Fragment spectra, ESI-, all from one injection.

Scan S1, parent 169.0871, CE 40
125.0971 (100, C8H13O- (CO2 lost)), 96.9309 (9), 101.9865 (8), 101.0734 (8), 72.0868 (8)
-> Ion C9H13O3-, likely [M-H]- of C9H14O3; structure open. Eluted at 1263 s.

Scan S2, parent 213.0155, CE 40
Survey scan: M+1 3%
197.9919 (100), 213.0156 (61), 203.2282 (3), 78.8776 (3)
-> Ion C7H5N2O6-, likely [M-H]- of C7H6N2O6; structure open. Eluted at 1264 s.
Structure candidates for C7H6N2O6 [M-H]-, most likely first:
- 2-Methoxy-4,6-dinitrophenol, COc1cc([N+](=O)[O-])cc([N+](=O)[O-])c1O 0.07
- COc1cc([N+](=O)[O-])c(O)cc1[N+](=O)[O-] (in silico) 0.07
- 3,5-dinitroguaiacol, COc1c(O)cc([N+](=O)[O-])cc1[N+](=O)[O-] 0.04
- none of these 0.82

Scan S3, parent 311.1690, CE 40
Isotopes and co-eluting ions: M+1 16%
311.1689 (100, precursor), 183.0122 (44, C8H7O3S-), 184.0207 (5, C8H8O3S-•), 197.0283 (4, C9H9O3S-)
-> Ion C17H27O3S-, likely [M-H]- of C17H28O3S; structure open. Class: Benzene and substituted derivatives. Eluted at 1265 s.
Structure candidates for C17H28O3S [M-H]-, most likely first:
- 4-undecan-3-ylbenzenesulfonic acid, CCCCCCCCC(CC)c1ccc(S(=O)(=O)O)cc1 0.13
- 4-undecan-6-ylbenzenesulfonic acid, CCCCCC(CCCCC)c1ccc(S(=O)(=O)O)cc1 0.11
- C11-LAS, CCCCCCC(CCCC)c1ccc(S(=O)(=O)O)cc1 0.07
- 4-undecan-2-ylbenzenesulfonic acid, CCCCCCCCCC(C)c1ccc(S(=O)(=O)O)cc1 0.07
- none of these 0.62

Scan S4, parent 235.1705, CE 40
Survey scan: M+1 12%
220.1470 (100, C14H20O2-•), 190.8495 (12), 205.1233 (10, C13H17O2- (C2H6 lost)), 235.1705 (10, precursor), 177.0925 (6, C11H13O2- (C4H10 lost)), 178.0998 (5), 208.8601 (3), 61.9884 (3)
-> Ion C15H23O2-, likely [M-H]- of C15H24O2; structure open. Eluted at 1266 s.
Structure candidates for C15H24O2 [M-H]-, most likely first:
- 2,6-di-tert-butyl-4-methoxyphenol, COc1cc(C(C)(C)C)c(O)c(C(C)(C)C)c1 0.31
- 2,5-Di-tert-butyl-4-methoxyphenol, COc1cc(C(C)(C)C)c(O)cc1C(C)(C)C 0.16
- none of these 0.53

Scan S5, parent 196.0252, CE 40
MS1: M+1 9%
181.0017 (100), 177.8953 (83), 196.0253 (40, precursor), 135.0087 (33), 153.0196 (10, C7H5O4- (HNCO lost)), 178.9031 (9), 117.9285 (8), 107.0141 (7), 160.8923 (7), 125.0245 (6, C6H5O3- (C2HNO2 lost)), 116.9284 (6), 188.7769 (3), 57.0024 (3)
-> Ion C8H6NO5-, likely [M-H]- of C8H7NO5; structure open. Eluted at 1271 s.
Structure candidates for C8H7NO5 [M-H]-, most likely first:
- 5-Nitrovanillin, COc1cc(C=O)cc([N+](=O)[O-])c1O 0.60
- (4-hydroxy-3-methoxyphenyl)-nitromethanone, COc1cc(C(=O)[N+](=O)[O-])ccc1O 0.03
- none of these 0.37

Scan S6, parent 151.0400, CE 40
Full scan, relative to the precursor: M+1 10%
136.0166 (100, C7H4O3-•), 151.0400 (44, precursor), 67.0874 (6), 121.0302 (5, C7H5O2- (CH2O lost))
-> Ion C8H7O3-, likely [M-H]- of C8H8O3; structure open. Eluted at 1272 s.
Structure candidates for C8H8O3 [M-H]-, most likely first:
- Vanillin, COc1cc(C=O)ccc1O 0.37
- Methyl salicylate, COC(=O)c1ccccc1O 0.11
- 2-hydroxy-4-methoxybenzaldehyde, COc1ccc(C=O)c(O)c1 0.04
- none of these 0.48

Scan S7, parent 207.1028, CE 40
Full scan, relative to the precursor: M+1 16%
93.0346 (100, C6H5O-), 137.0244 (100, C7H5O3- (C5H10 lost)), 207.1017 (75, precursor), 85.0656 (17, C5H9O-), 91.0187 (17), 128.8376 (14), 69.0871 (12), 105.0898 (11), 70.9267 (10)
-> Ion C12H15O3-, likely [M-H]- of C12H16O3; structure open. Eluted at 1272 s.
Structure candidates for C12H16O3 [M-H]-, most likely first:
- Isoamyl salicylate, CC(C)CCOC(=O)c1ccccc1O 0.45
- Amyl salicylate, CCCCCOC(=O)c1ccccc1O 0.21
- 2-methylbutyl 2-hydroxybenzoate, CCC(C)COC(=O)c1ccccc1O 0.04
- none of these 0.30

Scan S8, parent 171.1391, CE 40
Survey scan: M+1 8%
171.1391 (100, precursor), 127.0767 (4, C7H11O2- (C3H8 lost)), 96.9598 (3), 127.1128 (2, C8H15O- (C2H4O lost)), 59.0137 (1, C2H3O2-), 137.1442 (1), 141.9220 (1), 110.0858 (1), 75.0864 (1)
-> Ion C10H19O2-, likely [M-H]- of C10H20O2; structure open. Eluted at 1273 s.

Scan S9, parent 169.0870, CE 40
125.0972 (100, C8H13O- (CO2 lost)), 154.0089 (8), 76.0920 (8), 60.0376 (7)
-> Ion C9H13O3-, likely [M-H]- of C9H14O3; structure open. Eluted at 1274 s.

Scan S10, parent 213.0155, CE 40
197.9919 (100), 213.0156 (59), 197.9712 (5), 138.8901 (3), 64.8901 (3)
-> Ion C7H5N2O6-, likely [M-H]- of C7H6N2O6; structure open. Eluted at 1274 s.
Structure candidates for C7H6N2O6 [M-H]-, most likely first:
- 2-Methoxy-4,6-dinitrophenol, COc1cc([N+](=O)[O-])cc([N+](=O)[O-])c1O 0.09
- COc1cc([N+](=O)[O-])c(O)cc1[N+](=O)[O-] (in silico) 0.07
- 3,5-dinitroguaiacol, COc1c(O)cc([N+](=O)[O-])cc1[N+](=O)[O-] 0.05
- none of these 0.79

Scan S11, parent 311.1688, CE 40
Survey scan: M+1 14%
311.1691 (100, precursor), 183.0121 (42, C8H7O3S-), 184.0201 (6, C8H8O3S-•), 197.0286 (3, C9H9O3S-), 239.1217 (2), 53.8967 (2), 151.1057 (2)
-> Ion C17H27O3S-, likely [M-H]- of C17H28O3S; structure open. Eluted at 1275 s.
Structure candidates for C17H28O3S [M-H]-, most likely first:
- 4-undecan-3-ylbenzenesulfonic acid, CCCCCCCCC(CC)c1ccc(S(=O)(=O)O)cc1 0.13
- 4-undecan-6-ylbenzenesulfonic acid, CCCCCC(CCCCC)c1ccc(S(=O)(=O)O)cc1 0.11
- C11-LAS, CCCCCCC(CCCC)c1ccc(S(=O)(=O)O)cc1 0.07
- 4-undecan-2-ylbenzenesulfonic acid, CCCCCCCCCC(C)c1ccc(S(=O)(=O)O)cc1 0.07
- none of these 0.62

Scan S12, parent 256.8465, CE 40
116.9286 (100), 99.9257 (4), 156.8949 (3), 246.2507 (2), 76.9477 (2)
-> Not annotated. Eluted at 1278 s.

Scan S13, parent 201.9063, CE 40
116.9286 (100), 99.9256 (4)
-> Unassigned. Eluted at 1280 s.

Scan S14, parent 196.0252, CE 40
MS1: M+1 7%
181.0019 (100), 177.8953 (84), 196.0254 (45, precursor), 135.0089 (33), 178.9029 (12), 153.0196 (12, C7H5O4- (HNCO lost)), 125.0244 (8, C6H5O3- (C2HNO2 lost)), 107.0136 (6), 160.8921 (5), 117.9282 (5), 79.0185 (3), 142.0924 (3)
-> Ion C8H6NO5-, likely [M-H]- of C8H7NO5; structure open. Eluted at 1282 s.
Structure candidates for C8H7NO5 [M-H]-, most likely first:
- 5-Nitrovanillin, COc1cc(C=O)cc([N+](=O)[O-])c1O 0.60
- (4-hydroxy-3-methoxyphenyl)-nitromethanone, COc1cc(C(=O)[N+](=O)[O-])ccc1O 0.03
- none of these 0.37

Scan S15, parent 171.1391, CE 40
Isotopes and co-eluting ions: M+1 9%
171.1391 (100, precursor), 127.0763 (4, C7H11O2- (C3H8 lost)), 96.9600 (3), 127.1127 (2, C8H15O- (C2H4O lost)), 59.0138 (1, C2H3O2-), 83.9370 (1), 126.9441 (1)
-> Ion C10H19O2-, likely [M-H]- of C10H20O2; structure open. Eluted at 1283 s.

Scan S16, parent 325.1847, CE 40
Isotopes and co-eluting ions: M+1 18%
325.1852 (100, precursor), 183.0121 (40, C8H7O3S-), 197.0282 (6, C9H9O3S-), 184.0199 (4, C8H8O3S-•)
-> Ion C18H29O3S-, likely [M-H]- of C18H30O3S; structure open. Eluted at 1285 s.
Structure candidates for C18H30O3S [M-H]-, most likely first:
- 4-dodecan-3-ylbenzenesulfonic acid, CCCCCCCCCC(CC)c1ccc(S(=O)(=O)O)cc1 0.09
- 4-dodecan-6-ylbenzenesulfonic acid, CCCCCCC(CCCCC)c1ccc(S(=O)(=O)O)cc1 0.09
- 4-dodecan-2-ylbenzenesulfonic acid, CCCCCCCCCCC(C)c1ccc(S(=O)(=O)O)cc1 0.06
- Dodecylbenzenesulfonic acid, CCCCCCCCCCCCc1ccc(S(=O)(=O)O)cc1 0.05
- none of these 0.71

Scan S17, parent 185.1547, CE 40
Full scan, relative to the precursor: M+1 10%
185.1548 (100, precursor), 141.0918 (6, C8H13O2- (C3H8 lost)), 61.9887 (4), 141.1285 (4, C9H17O- (C2H4O lost)), 97.0653 (3, C6H9O- (C5H12O lost))
-> Composition C11H21O2-; not identified further. Eluted at 1285 s.

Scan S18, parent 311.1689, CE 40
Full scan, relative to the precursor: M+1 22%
311.1692 (100, precursor), 183.0121 (43, C8H7O3S-), 184.0205 (6, C8H8O3S-•), 197.0285 (3, C9H9O3S-), 170.0041 (3), 304.2689 (2), 230.0367 (2), 96.8868 (2), 194.1277 (2)
-> Ion C17H27O3S-, likely [M-H]- of C17H28O3S; structure open. Eluted at 1286 s.
Structure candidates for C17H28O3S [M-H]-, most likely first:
- 4-undecan-3-ylbenzenesulfonic acid, CCCCCCCCC(CC)c1ccc(S(=O)(=O)O)cc1 0.13
- 4-undecan-6-ylbenzenesulfonic acid, CCCCCC(CCCCC)c1ccc(S(=O)(=O)O)cc1 0.11
- C11-LAS, CCCCCCC(CCCC)c1ccc(S(=O)(=O)O)cc1 0.07
- 4-undecan-2-ylbenzenesulfonic acid, CCCCCCCCCC(C)c1ccc(S(=O)(=O)O)cc1 0.07
- none of these 0.62

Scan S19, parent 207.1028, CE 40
93.0346 (100, C6H5O-), 137.0246 (73, C7H5O3- (C5H10 lost)), 207.1015 (51, precursor), 85.0661 (21, C5H9O-), 169.8207 (10), 138.0231 (9)
-> Ion C12H15O3-, likely [M-H]- of C12H16O3; structure open. Class: Benzene and substituted derivatives. Eluted at 1288 s.
Structure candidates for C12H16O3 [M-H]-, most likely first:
- Isoamyl salicylate, CC(C)CCOC(=O)c1ccccc1O 0.46
- Amyl salicylate, CCCCCOC(=O)c1ccccc1O 0.21
- 2-methylbutyl 2-hydroxybenzoate, CCC(C)COC(=O)c1ccccc1O 0.04
- none of these 0.29

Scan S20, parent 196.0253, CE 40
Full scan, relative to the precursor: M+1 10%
181.0018 (100), 177.8954 (77), 196.0253 (41, precursor), 135.0088 (34), 153.0192 (14, C7H5O4- (HNCO lost)), 178.9041 (8), 117.9286 (8), 125.0244 (7, C6H5O3- (C2HNO2 lost)), 160.8931 (5), 107.0142 (5), 116.9288 (5), 153.0070 (4), 79.0189 (3), 82.0450 (3), 183.7827 (3)
-> Ion C8H6NO5-, likely [M-H]- of C8H7NO5; structure open. Eluted at 1293 s.
Structure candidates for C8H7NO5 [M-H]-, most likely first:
- 5-Nitrovanillin, COc1cc(C=O)cc([N+](=O)[O-])c1O 0.60
- (4-hydroxy-3-methoxyphenyl)-nitromethanone, COc1cc(C(=O)[N+](=O)[O-])ccc1O 0.03
- none of these 0.37

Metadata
Acquired on: Thermo Q Exactive HF-X Orbitrap
Study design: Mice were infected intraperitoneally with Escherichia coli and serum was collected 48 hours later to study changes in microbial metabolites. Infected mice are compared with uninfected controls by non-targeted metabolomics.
Method: negative ion data-dependent MS/MS
Run type: pooled QC
This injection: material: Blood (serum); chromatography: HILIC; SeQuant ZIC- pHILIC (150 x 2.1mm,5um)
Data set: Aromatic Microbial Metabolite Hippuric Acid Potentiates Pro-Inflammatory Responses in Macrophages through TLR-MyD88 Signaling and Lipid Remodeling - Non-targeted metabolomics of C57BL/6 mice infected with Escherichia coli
